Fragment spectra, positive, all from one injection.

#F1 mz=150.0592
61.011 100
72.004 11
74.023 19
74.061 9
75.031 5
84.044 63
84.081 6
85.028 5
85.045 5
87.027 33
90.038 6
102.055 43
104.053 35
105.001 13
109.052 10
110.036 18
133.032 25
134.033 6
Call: Composition C5H12NO2S+; not identified further. Estimated probability 1.00. Eluted at 0.4 min.
Assigned peaks: m/z 61.011 C2H5S+ (C3H7NO2 lost); m/z 74.023 C2H4NO2+ (C3H8S lost); m/z 74.061 C3H8NO+ (C2H4OS lost); m/z 84.044 C4H6NO+ (CH6OS lost); m/z 84.081 C5H10N+ (H2O2S lost); m/z 85.028 C4H5O2+ (CH7NS lost); m/z 87.027 C4H7S+ (CH5NO2 lost); m/z 90.038 C3H8NS+ (C2H4O2 lost); m/z 102.055 C4H8NO2+ (CH4S lost); m/z 104.053 C4H10NS+ (CH2O2 lost); m/z 105.001 C3H5O2S+ (C2H7N lost); m/z 133.032 C5H9O2S+ (NH3 lost)

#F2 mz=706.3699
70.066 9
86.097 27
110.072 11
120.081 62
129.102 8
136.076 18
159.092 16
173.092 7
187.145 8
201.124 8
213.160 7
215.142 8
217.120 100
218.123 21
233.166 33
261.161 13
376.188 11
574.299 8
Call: Best formula C43H48FN3O5 as [M+H]+; not identified further. Eluted at 4.2 min.
Assigned peaks: m/z 70.066 C4H8N+; m/z 86.097 C5H12N+; m/z 129.102 C6H13N2O+; m/z 173.092 C7H13N2O3+; m/z 187.145 C9H19N2O2+; m/z 201.124 C9H17N2O3+; m/z 213.160 C11H21N2O2+; m/z 217.120 C9H17N2O4+; m/z 376.188 C19H26N3O5+

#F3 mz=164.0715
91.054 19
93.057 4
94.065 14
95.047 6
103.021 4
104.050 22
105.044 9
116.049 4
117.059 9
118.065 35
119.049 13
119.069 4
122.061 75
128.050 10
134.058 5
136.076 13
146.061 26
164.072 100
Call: Ion C9H10NO2+, likely [M+H]+ of C9H9NO2; structure open. Estimated probability 0.97. Eluted at 3.3 min.
Possible structures for C9H9NO2 [M+H]+ (probability): O=C1CCc2cccc(O)c2N1, p=0.25; 5-hydroxy-3,4-dihydro-2(1h)-quinolinone, O=C1CCc2c(O)cccc2N1, p=0.11; O=C1CCc2cc(O)ccc2N1, p=0.06; other, p=0.58
Assigned peaks: m/z 91.054 C7H7+ (C2H3NO2 lost); m/z 94.065 C6H8N+ (C3H2O2 lost); m/z 104.050 C7H6N+ (C2H4O2 lost); m/z 116.049 C8H6N+ (CH4O2 lost); m/z 118.065 C8H8N+ (CH2O2 lost); m/z 119.049 C8H7O+ (CH3NO lost); m/z 122.061 C7H8NO+ (C2H2O lost); m/z 128.050 C9H6N+ (2 H2O lost); m/z 136.076 C8H10NO+ (CO lost); m/z 146.061 C9H8NO+ (H2O lost); m/z 164.072 C9H10NO2+ precursor

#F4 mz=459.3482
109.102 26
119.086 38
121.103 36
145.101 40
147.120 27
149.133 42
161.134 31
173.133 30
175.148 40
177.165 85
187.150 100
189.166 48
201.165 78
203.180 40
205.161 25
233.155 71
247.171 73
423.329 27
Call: Ion C29H47O4+, likely [M+H]+ of C29H46O4; structure open. Likely class: Prenol lipids. Estimated probability 0.99. Eluted at 6.8 min.
Assigned peaks: m/z 109.102 C8H13+; m/z 119.086 C9H11+; m/z 121.103 C9H13+; m/z 145.101 C11H13+; m/z 149.133 C11H17+; m/z 161.134 C12H17+; m/z 173.133 C13H17+; m/z 175.148 C13H19+; m/z 177.165 C13H21+; m/z 187.150 C14H19+; m/z 189.166 C14H21+; m/z 201.165 C15H21+; m/z 203.180 C15H23+; m/z 233.155 C15H21O2+; m/z 247.171 C16H23O2+; m/z 423.329 C29H43O2+ (2 H2O lost)

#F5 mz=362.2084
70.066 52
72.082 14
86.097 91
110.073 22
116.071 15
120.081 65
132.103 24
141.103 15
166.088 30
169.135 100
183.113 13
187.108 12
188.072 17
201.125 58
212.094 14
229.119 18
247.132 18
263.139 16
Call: Ion C19H28N3O4+, likely [M+H]+ of C19H27N3O4; structure open. Estimated probability 0.91. Eluted at 3.4 min.
Possible structures for C19H27N3O4 [M+H]+ (probability): Val-Phe-Pro, CC(C)C(N)C(=O)NC(Cc1ccccc1)C(=O)N1CCCC1C(=O)O, p=0.11; other, p=0.89
Assigned peaks: m/z 70.066 C4H8N+; m/z 72.082 C4H10N+; m/z 86.097 C5H12N+; m/z 110.073 C5H8N3+; m/z 116.071 C5H10NO2+; m/z 120.081 C8H10N+; m/z 132.103 C6H14NO2+; m/z 141.103 C7H13N2O+; m/z 166.088 C9H12NO2+; m/z 169.135 C9H17N2O+; m/z 183.113 C9H15N2O2+; m/z 187.108 C8H15N2O3+; m/z 188.072 C11H10NO2+; m/z 201.125 C9H17N2O3+; m/z 212.094 C10H14NO4+; m/z 229.119 C10H17N2O4+; m/z 263.139 C14H19N2O3+ (C5H9NO lost)

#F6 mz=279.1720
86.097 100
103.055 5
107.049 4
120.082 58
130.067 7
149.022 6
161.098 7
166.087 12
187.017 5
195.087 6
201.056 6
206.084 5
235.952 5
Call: Composition C15H23N2O3+; not identified further. Possibly formed in the source. Estimated probability 1.00. Eluted at 3.8 min.
Assigned peaks: m/z 86.097 C5H12N+; m/z 103.055 C8H7+; m/z 107.049 C7H7O+; m/z 120.082 C8H10N+; m/z 130.067 C9H8N+; m/z 161.098 C11H13O+; m/z 166.087 C9H12NO2+

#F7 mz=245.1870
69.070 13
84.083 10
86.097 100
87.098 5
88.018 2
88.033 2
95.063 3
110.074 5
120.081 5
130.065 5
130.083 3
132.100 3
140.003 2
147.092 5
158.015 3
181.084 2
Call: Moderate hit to Leucylleucine, CC(C)CC(N)C(=O)NC(CC(C)C)C(=O)O; C12H24N2O3 as [M+H]+. The formula is firmer than the structure. Ambiguous: H-Leu-Ile-OH (CCC(C)C(NC(=O)C(N)CC(C)C)C(=O)O) fits too. Belongs to Organic acids and derivatives > Carboxylic acids and derivatives. Eluted at 2.9 min.
Assigned peaks: m/z 86.097 C5H12N+; m/z 120.081 C8H10N+

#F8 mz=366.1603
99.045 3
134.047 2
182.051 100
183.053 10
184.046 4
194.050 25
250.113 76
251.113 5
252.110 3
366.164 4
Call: Ion C16H24N5O3S+, likely [M+H]+ of C16H23N5O3S; structure open. Likely class: Purine nucleosides. Estimated probability 0.94. Eluted at 5.0 min.
Possible structures for C16H23N5O3S [M+H]+ (probability): CSc1nc(NCC=C(C)C)c2ncn(C3CC(O)C(CO)O3)c2n1 (in silico), p=0.19; other, p=0.81
Assigned peaks: m/z 182.051 C6H8N5S+; m/z 194.050 C7H8N5S+; m/z 250.113 C11H16N5S+; m/z 366.164 C16H24N5O3S+ precursor

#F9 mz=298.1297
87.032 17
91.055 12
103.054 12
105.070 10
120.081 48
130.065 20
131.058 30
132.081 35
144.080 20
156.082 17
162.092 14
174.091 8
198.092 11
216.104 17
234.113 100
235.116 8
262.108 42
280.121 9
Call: Ion C14H20NO6+, likely [M+H]+ of C14H19NO6; structure open. Likely class: Carboxylic acids and derivatives. Estimated probability 0.99. Eluted at 1.3 min.
Possible structures for C14H19NO6 [M+H]+ (probability): O=C(O)C(Cc1ccccc1)NCC1(O)OCC(O)C1O, p=0.28; O=CC(NC(Cc1ccccc1)C(=O)O)C(O)C(O)CO (in silico), p=0.05; O=C(O)C(Cc1ccccc1)N=CC(O)C(O)C(O)CO (in silico), p=0.03; other, p=0.64
Assigned peaks: m/z 91.055 C7H7+; m/z 103.054 C8H7+; m/z 105.070 C8H9+; m/z 120.081 C8H10N+; m/z 130.065 C9H8N+; m/z 132.081 C9H10N+; m/z 144.080 C10H10N+; m/z 156.082 C11H10N+; m/z 162.092 C10H12NO+; m/z 174.091 C11H12NO+; m/z 198.092 C13H12NO+; m/z 216.104 C13H14NO2+ (CH6O4 lost); m/z 234.113 C13H16NO3+ (CH2O2 + H2O lost); m/z 262.108 C14H16NO4+ (2 H2O lost); m/z 280.121 C14H18NO5+ (H2O lost)

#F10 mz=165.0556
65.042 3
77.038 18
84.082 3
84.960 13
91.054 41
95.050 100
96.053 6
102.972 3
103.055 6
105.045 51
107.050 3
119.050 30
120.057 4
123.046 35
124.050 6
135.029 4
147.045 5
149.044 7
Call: Composition C9H9O3+; not identified further. Estimated probability 1.00. Eluted at 0.5 min.
Assigned peaks: m/z 77.038 C6H5+ (C3H4O3 lost); m/z 91.054 C7H7+ (C2H2O3 lost); m/z 95.050 C6H7O+ (C3H2O2 lost); m/z 103.055 C8H7+ (CH2O3 lost); m/z 119.050 C8H7O+ (CH2O2 lost); m/z 123.046 C7H7O2+ (C2H2O lost); m/z 147.045 C9H7O2+ (H2O lost)

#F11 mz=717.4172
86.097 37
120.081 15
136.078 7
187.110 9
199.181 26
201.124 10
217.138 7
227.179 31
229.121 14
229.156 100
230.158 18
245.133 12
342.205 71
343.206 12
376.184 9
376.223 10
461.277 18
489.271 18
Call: Ion C36H57N6O9+, likely [M+H]+ of C36H56N6O9; structure open. Likely class: Polypeptides. Estimated probability 0.94. Eluted at 4.5 min.
Assigned peaks: m/z 86.097 C5H12N+; m/z 120.081 C8H10N+; m/z 187.110 C8H15N2O3+; m/z 199.181 C11H23N2O+; m/z 201.124 C9H17N2O3+; m/z 227.179 C17H23+; m/z 229.156 C11H21N2O3+; m/z 245.133 C19H17+; m/z 342.205 C16H28N3O5+

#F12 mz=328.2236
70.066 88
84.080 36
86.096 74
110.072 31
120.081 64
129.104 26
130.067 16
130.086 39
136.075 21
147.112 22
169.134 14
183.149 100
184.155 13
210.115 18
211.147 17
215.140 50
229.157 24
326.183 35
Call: Ion C16H30N3O4+, likely [M+H]+ of C16H29N3O4; structure open. Estimated probability 0.93. Eluted at 3.1 min.
Assigned peaks: m/z 70.066 C4H8N+; m/z 84.080 C5H10N+; m/z 86.096 C5H12N+; m/z 110.072 C5H8N3+; m/z 120.081 C8H10N+; m/z 130.086 C6H12NO2+; m/z 136.075 C8H10NO+; m/z 147.112 C6H15N2O2+; m/z 169.134 C9H17N2O+; m/z 183.149 C10H19N2O+; m/z 211.147 C11H19N2O2+; m/z 215.140 C10H19N2O3+; m/z 229.157 C11H21N2O3+ (C5H9NO lost)

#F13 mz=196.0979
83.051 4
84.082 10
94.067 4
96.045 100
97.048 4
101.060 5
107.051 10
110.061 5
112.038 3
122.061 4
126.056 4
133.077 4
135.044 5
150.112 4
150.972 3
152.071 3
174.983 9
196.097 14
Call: Composition C10H14NO3+; not identified further. Estimated probability 0.99. Eluted at 0.6 min.
Assigned peaks: m/z 84.082 C5H10N+; m/z 96.045 C5H6NO+; m/z 101.060 C5H9O2+ (C5H5NO lost); m/z 107.051 C7H7O+ (C3H7NO2 lost); m/z 110.061 C6H8NO+ (C4H6O2 lost); m/z 126.056 C6H8NO2+ (C4H6O lost); m/z 135.044 C8H7O2+ (C2H7NO lost); m/z 196.097 C10H14NO3+ precursor

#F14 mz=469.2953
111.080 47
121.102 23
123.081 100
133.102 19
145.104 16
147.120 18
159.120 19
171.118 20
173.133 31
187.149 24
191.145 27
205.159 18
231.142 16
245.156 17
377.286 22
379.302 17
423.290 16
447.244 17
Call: Composition C29H41O5+; not identified further. Estimated probability 0.99. Eluted at 5.8 min.
Assigned peaks: m/z 111.080 C7H11O+; m/z 121.102 C9H13+; m/z 123.081 C8H11O+; m/z 133.102 C10H13+; m/z 171.118 C13H15+; m/z 173.133 C13H17+; m/z 187.149 C14H19+; m/z 191.145 C13H19O+; m/z 205.159 C14H21O+; m/z 245.156 C16H21O2+; m/z 377.286 C27H37O+ (C2H4O4 lost); m/z 379.302 C27H39O+ (C2H2O4 lost); m/z 423.290 C28H39O3+ (CH2O2 lost)

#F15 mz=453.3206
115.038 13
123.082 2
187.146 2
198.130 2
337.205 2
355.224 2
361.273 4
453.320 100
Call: Ion C24H46NaO6+, likely [M+Na]+ of C24H46O6; structure open. Estimated probability 0.93. Eluted at 6.9 min.
Assigned peaks: m/z 115.038 C3H8NaO3+; m/z 123.082 C8H11O+; m/z 453.320 C24H46NaO6+ precursor

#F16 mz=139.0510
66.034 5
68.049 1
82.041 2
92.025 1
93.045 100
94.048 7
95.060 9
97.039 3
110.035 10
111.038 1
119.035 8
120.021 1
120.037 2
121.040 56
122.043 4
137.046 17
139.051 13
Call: [M+H]+ of Urocanic acid (C6H6N2O2); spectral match. O=C(O)C=Cc1c[nH]cn1. Eluted at 0.4 min.
Assigned peaks: m/z 66.034 C4H4N+ (C2H3NO2 lost); m/z 93.045 C5H5N2+ (CH2O2 lost); m/z 95.060 C5H7N2+ (CO2 lost); m/z 97.039 C4H5N2O+ (C2H2O lost); m/z 121.040 C6H5N2O+ (H2O lost)

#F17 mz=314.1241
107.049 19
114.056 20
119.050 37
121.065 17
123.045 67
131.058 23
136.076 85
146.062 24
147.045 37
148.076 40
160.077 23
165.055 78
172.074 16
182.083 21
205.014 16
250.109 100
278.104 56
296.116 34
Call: Ion C14H20NO7+, likely [M+H]+ of C14H19NO7; structure open. Likely class: Carboxylic acids and derivatives. Estimated probability 0.97. Eluted at 0.6 min.
Possible structures for C14H19NO7 [M+H]+ (probability): O=C(O)C(Cc1ccc(O)cc1)NCC1(O)OCC(O)C1O (in silico), p=0.14; O=C(O)C(Cc1ccc(O)cc1)NCC(=O)C(O)C(O)CO (in silico), p=0.07; other, p=0.79
Assigned peaks: m/z 107.049 C7H7O+; m/z 114.056 C5H8NO2+; m/z 119.050 C8H7O+; m/z 121.065 C8H9O+; m/z 123.045 C7H7O2+; m/z 136.076 C8H10NO+; m/z 146.062 C9H8NO+; m/z 147.045 C9H7O2+; m/z 148.076 C9H10NO+; m/z 160.077 C10H10NO+; m/z 165.055 C9H9O3+; m/z 182.083 C9H12NO3+; m/z 250.109 C13H16NO4+ (CH2O2 + H2O lost); m/z 278.104 C14H16NO5+ (2 H2O lost); m/z 296.116 C14H18NO6+ (H2O lost)

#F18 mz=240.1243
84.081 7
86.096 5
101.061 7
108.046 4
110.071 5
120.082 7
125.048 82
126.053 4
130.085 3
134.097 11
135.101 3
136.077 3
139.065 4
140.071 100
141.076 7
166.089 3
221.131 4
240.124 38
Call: Ion C12H18NO4+, likely [M+H]+ of C12H17NO4; structure open. Estimated probability 0.95. Eluted at 2.8 min.
Assigned peaks: m/z 84.081 C5H10N+; m/z 86.096 C5H12N+; m/z 101.061 C5H9O2+; m/z 120.082 C8H10N+; m/z 134.097 C9H12N+; m/z 140.071 C7H10NO2+; m/z 240.124 C12H18NO4+ precursor

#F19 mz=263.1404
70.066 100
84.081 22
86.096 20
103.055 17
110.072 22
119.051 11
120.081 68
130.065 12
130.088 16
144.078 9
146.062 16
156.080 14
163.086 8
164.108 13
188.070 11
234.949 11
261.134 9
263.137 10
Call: Ion formula probably C14H19N2O3+. Likely class: Carboxylic acids and derivatives. Estimated probability 0.69. Eluted at 2.7 min.
Assigned peaks: m/z 70.066 C4H8N+; m/z 84.081 C5H10N+; m/z 86.096 C5H12N+; m/z 103.055 C8H7+; m/z 119.051 C8H7O+; m/z 120.081 C8H10N+; m/z 130.065 C9H8N+; m/z 130.088 C6H12NO2+; m/z 146.062 C9H8NO+; m/z 156.080 C11H10N+; m/z 163.086 C9H11N2O+; m/z 164.108 C10H14NO+ (C4H5NO2 lost); m/z 188.070 C11H10NO2+ (C3H9NO lost)

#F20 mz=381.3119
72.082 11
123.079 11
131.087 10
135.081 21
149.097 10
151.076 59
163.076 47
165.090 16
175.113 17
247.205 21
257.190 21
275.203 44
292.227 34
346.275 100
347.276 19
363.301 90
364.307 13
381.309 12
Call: Ion formula probably C22H41N2O3+. Estimated probability 0.55. Eluted at 5.4 min.
Assigned peaks: m/z 72.082 C4H10N+; m/z 131.087 C10H11+; m/z 135.081 C9H11O+; m/z 149.097 C10H13O+; m/z 151.076 C9H11O2+; m/z 163.076 C10H11O2+; m/z 165.090 C10H13O2+; m/z 175.113 C12H15O+; m/z 292.227 C18H30NO2+ (C4H11NO lost); m/z 346.275 C22H36NO2+ (H2O + NH3 lost); m/z 363.301 C22H39N2O2+ (H2O lost); m/z 381.309 C22H41N2O3+ precursor

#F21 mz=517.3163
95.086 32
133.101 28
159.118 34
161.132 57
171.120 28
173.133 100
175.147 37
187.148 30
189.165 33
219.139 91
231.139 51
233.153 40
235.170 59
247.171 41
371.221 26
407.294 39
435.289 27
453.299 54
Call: Ion C30H45O7+, likely [M+H]+ of C30H44O7; structure open. Estimated probability 0.95. Eluted at 5.2 min.
Assigned peaks: m/z 95.086 C7H11+; m/z 133.101 C10H13+; m/z 159.118 C12H15+; m/z 161.132 C12H17+; m/z 173.133 C13H17+; m/z 175.147 C13H19+; m/z 187.148 C14H19+; m/z 189.165 C14H21+; m/z 219.139 C14H19O2+; m/z 231.139 C15H19O2+; m/z 233.153 C15H21O2+; m/z 235.170 C15H23O2+; m/z 247.171 C16H23O2+; m/z 371.221 C23H31O4+; m/z 407.294 C28H39O2+; m/z 435.289 C29H39O3+ (CH6O4 lost); m/z 453.299 C29H41O4+ (CH2O2 + H2O lost)

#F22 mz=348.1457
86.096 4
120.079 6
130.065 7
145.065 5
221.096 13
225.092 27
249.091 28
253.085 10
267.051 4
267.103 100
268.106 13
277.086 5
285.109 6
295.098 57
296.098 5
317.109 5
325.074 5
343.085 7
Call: Ion C18H22NO6+, likely [M+NH4]+ of C18H18O6; structure open. Estimated probability 0.97. Eluted at 4.0 min.
Assigned peaks: m/z 145.065 C10H9O+; m/z 221.096 C16H13O+; m/z 225.092 C15H13O2+; m/z 249.091 C17H13O2+ (CH9NO4 lost); m/z 267.103 C17H15O3+ (CH7NO3 lost); m/z 277.086 C18H13O3+ (H9NO3 lost); m/z 295.098 C18H15O4+ (2 H2O + NH3 lost)

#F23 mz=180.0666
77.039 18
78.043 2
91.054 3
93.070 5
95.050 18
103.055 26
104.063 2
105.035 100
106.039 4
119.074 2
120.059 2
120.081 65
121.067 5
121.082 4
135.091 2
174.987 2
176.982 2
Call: Composition C9H10NO3+; not identified further. Likely class: Benzene and substituted derivatives. Possibly formed in the source. Estimated probability 1.00. Eluted at 2.8 min.
Assigned peaks: m/z 77.039 C6H5+; m/z 93.070 C7H9+ (C2HNO3 lost); m/z 95.050 C6H7O+ (C3H3NO2 lost); m/z 103.055 C8H7+ (CH3NO3 lost); m/z 105.035 C7H5O+ (C2H5NO2 lost)

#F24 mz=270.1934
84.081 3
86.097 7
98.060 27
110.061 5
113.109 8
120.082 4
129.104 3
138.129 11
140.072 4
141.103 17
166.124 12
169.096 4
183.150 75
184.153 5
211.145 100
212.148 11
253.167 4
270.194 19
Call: Ion C12H24N5O2+, likely [M+H]+ of C12H23N5O2; structure open. Likely class: Carboxylic acids and derivatives. Estimated probability 0.97. Eluted at 2.5 min.
Possible structures for C12H23N5O2 [M+H]+ (probability): cyclo(L-Leu-Arg), CC(C)CC1NC(=O)C(CCCNC(=N)N)NC1=O, p=0.44; CCC(C)C1NC(=O)C(CCCNC(=N)N)NC1=O (in silico), p=0.07; other, p=0.49
Assigned peaks: m/z 86.097 C5H12N+; m/z 98.060 C5H8NO+; m/z 110.061 C6H8NO+; m/z 113.109 C6H13N2+; m/z 138.129 C9H16N+; m/z 140.072 C7H10NO2+; m/z 141.103 C7H13N2O+; m/z 166.124 C10H16NO+; m/z 183.150 C10H19N2O+ (C2H5N3O lost); m/z 211.145 C11H19N2O2+ (CH5N3 lost); m/z 253.167 C12H21N4O2+ (NH3 lost); m/z 270.194 C12H24N5O2+ precursor

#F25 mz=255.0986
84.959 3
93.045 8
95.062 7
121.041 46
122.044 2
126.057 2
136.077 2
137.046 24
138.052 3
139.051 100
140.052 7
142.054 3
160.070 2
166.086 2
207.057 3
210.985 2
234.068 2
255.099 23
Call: Composition C11H15N2O5+; not identified further. Estimated probability 0.99. Eluted at 0.5 min.
Assigned peaks: m/z 93.045 C5H5N2+; m/z 95.062 C5H7N2+; m/z 121.041 C6H5N2O+; m/z 137.046 C4H9O5+; m/z 139.051 C6H7N2O2+; m/z 255.099 C11H15N2O5+ precursor

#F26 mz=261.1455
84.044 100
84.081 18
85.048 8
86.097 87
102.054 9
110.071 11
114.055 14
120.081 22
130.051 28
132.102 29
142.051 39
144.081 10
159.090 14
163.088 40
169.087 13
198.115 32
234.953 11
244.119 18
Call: C11H20N2O5, [M+H]+: gamma-Glutamylleucine or an isomer (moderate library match). CC(C)CC(NC(=O)CCC(N)C(=O)O)C(=O)O. Eluted at 2.5 min.
Assigned peaks: m/z 84.044 C4H6NO+; m/z 86.097 C5H12N+; m/z 102.054 C4H8NO2+; m/z 130.051 C5H8NO3+; m/z 132.102 C6H14NO2+; m/z 142.051 C6H8NO3+; m/z 169.087 C9H13O3+ (C2H8N2O2 lost); m/z 198.115 C10H16NO3+ (CH5NO2 lost); m/z 244.119 C11H18NO5+ (NH3 lost)

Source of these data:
Sample origin: Mus musculus
Acquired on: maXis
Study design: Mouse samples analysed by C18 reversed-phase LC-MS/MS in 96-well plate format as part of a SEED project.
Preparation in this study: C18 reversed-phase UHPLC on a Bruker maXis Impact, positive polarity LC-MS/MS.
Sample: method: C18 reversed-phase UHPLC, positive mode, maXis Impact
Dataset: SEED - select analysis files
Tags: SEED
